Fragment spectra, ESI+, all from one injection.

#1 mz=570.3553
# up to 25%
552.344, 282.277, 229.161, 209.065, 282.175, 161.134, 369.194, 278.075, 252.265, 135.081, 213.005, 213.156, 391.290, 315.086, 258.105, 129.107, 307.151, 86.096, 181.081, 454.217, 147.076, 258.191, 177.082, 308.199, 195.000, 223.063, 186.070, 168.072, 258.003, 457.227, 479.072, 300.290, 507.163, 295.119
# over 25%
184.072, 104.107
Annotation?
Level 3: LPC 22:5 | C30H52NO7P | [M+H]+. Elutes at 405 s.
Assigned peaks: 552.344 C30H51NO6P+ loss of H2O; 104.107 C5H14NO+; 86.096 C5H12N+

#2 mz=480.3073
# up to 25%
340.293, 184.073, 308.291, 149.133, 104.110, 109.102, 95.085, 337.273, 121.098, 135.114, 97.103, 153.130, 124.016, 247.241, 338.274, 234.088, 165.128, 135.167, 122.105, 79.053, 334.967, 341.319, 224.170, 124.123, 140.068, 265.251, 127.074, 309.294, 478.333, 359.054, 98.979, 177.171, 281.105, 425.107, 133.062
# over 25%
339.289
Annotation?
Ion formula C23H47NO7P+; adduct and structure open. Likely class: Glycerophospholipids. Elutes at 391 s.
Assigned peaks: 339.289 C21H39O3+; 337.273 C21H37O3+; 247.241 C18H31+; 234.088 C9H17NO4P+; 149.133 C11H17+; 124.016 C2H7NO3P+; 95.085 C7H11+

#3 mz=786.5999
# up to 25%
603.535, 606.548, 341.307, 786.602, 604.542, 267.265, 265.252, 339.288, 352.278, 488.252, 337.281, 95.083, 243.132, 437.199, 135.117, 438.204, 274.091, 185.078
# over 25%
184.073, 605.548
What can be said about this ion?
PC 36:2, C44H84NO8P, [M+H]+; phosphatidylcholine by its class-specific fragments. Only the total of carbons and double bonds is known. Elutes at 376 s.
Assigned peaks: 786.602 precursor; 605.548 C39H73O4+; 603.535 C42H69NO+•; 339.288 C21H39O3+; 265.252 C18H33O+

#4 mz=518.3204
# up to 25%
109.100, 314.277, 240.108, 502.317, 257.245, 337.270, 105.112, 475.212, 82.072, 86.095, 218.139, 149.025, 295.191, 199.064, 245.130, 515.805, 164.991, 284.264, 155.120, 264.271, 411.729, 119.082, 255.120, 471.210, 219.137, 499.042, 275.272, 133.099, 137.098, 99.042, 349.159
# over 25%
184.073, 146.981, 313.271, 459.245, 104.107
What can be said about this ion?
Ion formula C24H50NNaO7P+; adduct and structure open. Likely class: Glycerophospholipids. Elutes at 401 s.
Assigned peaks: 337.270 C19H38NaO3+; 219.137 C14H19O2+; 164.991 C2H7NaO5P+; 146.981 C2H5NaO4P+; 109.100 C8H13+; 104.107 C5H14NO+; 86.095 C5H12N+

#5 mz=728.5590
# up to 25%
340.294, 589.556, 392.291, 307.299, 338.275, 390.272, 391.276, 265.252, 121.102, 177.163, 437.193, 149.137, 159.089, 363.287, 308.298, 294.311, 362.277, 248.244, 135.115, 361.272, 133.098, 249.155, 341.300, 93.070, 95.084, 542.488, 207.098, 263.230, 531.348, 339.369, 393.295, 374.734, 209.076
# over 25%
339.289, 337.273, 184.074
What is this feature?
[M+H]+ of PE O-36:3, C41H78NO7P. Elutes at 384 s.
Assigned peaks: 392.291 C20H43NO4P+; 363.287 C23H39O3+; 361.272 C23H37O3+; 339.289 C21H39O3+; 337.273 C21H37O3+; 307.299 C21H39O+; 265.252 C18H33O+; 177.163 C13H21+; 121.102 C9H13+; 93.070 C7H9+

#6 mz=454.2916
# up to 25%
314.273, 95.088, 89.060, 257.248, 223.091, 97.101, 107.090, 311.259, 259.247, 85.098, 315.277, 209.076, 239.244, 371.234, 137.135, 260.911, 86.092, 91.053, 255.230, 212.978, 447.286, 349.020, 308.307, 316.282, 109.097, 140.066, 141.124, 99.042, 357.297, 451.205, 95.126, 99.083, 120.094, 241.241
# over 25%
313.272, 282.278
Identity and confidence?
Level 3: LPE 16:0 | C21H44NO7P | [M+H]+. Elutes at 398 s.
Assigned peaks: 313.272 C19H37O3+; 282.278 C18H36NO+; 97.101 C7H13+; 91.053 C7H7+; 89.060 C4H9O2+

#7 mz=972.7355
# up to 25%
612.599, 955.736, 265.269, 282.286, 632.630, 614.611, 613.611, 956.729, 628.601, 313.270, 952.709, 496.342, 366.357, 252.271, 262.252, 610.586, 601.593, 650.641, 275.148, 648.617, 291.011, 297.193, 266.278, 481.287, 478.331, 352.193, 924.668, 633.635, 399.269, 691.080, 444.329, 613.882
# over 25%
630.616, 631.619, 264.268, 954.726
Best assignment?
Ion C54H102NO13+, likely [M+H]+ of C54H101NO13; structure open. Likely class: Sphingolipids. Elutes at 404 s.
Assigned peaks: 650.641 C42H84NO3+; 632.630 C42H82NO2+; 630.616 C42H80NO2+; 628.601 C42H78NO2+; 613.611 C39H81O4+; 481.287 C37H37+; 275.148 C13H23O6+; 264.268 C18H34N+; 262.252 C18H32N+

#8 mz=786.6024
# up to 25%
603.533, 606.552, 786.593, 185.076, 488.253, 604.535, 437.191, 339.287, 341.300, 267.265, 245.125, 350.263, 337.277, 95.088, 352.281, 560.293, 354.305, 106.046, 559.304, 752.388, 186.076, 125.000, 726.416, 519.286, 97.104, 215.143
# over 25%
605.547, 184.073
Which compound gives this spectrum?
Ion formula C44H85NO8P+; adduct and structure open. Likely class: Glycerophospholipids. Elutes at 375 s.
Assigned peaks: 786.593 precursor; 605.547 C39H73O4+; 603.533 C39H71O4+; 339.287 C21H39O3+

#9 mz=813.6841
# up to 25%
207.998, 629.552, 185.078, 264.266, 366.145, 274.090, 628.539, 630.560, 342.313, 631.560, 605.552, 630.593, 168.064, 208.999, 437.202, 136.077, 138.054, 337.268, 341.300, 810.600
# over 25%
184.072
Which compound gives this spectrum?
sphingomyelin; SM 42:2;O2; C47H93N2O6P; [M+H]+. Elutes at 388 s.

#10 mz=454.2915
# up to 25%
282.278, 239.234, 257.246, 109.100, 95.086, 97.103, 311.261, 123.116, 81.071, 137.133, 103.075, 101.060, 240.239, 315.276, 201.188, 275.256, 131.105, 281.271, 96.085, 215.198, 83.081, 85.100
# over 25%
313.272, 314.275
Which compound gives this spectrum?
Lipid: LPE 16:0 (C21H44NO7P, [M+H]+). Elutes at 399 s.
Assigned peaks: 313.272 C19H37O3+; 282.278 C18H36NO+; 257.246 C16H33O2+; 109.100 C8H13+

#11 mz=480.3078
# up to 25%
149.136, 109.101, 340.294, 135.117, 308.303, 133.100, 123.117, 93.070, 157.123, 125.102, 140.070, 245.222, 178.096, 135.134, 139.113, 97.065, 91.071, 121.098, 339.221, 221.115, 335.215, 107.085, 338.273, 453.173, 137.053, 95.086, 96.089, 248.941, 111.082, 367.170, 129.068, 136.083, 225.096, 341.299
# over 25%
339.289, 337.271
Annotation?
Ion formula C23H47NO7P+; adduct and structure open. Likely class: Glycerophospholipids. Elutes at 378 s.
Assigned peaks: 339.289 C21H39O3+; 140.070 C7H10NO2+; 135.117 C10H15+; 133.100 C10H13+; 129.068 C10H9+; 123.117 C9H15+; 109.101 C8H13+; 107.085 C8H11+; 95.086 C7H11+; 93.070 C7H9+

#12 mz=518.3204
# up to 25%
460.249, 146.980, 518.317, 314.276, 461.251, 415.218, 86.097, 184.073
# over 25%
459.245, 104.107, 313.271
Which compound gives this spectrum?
[M+Na]+ of LPC 16:0, C24H50NO7P. Elutes at 407 s.
Assigned peaks: 518.317 precursor; 459.245 C21H41NaO7P+ loss of C3H9N; 146.980 C2H5NaO4P+; 104.107 C5H14NO+

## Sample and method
Sample origin: Homo sapiens
Instrument: maXis
Method: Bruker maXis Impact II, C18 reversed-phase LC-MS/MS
Extract: ethyl acetate and methanol
Material: sputum
Clinical group: cystic fibrosis
Data set: Longitudinal CF Sputum Samples
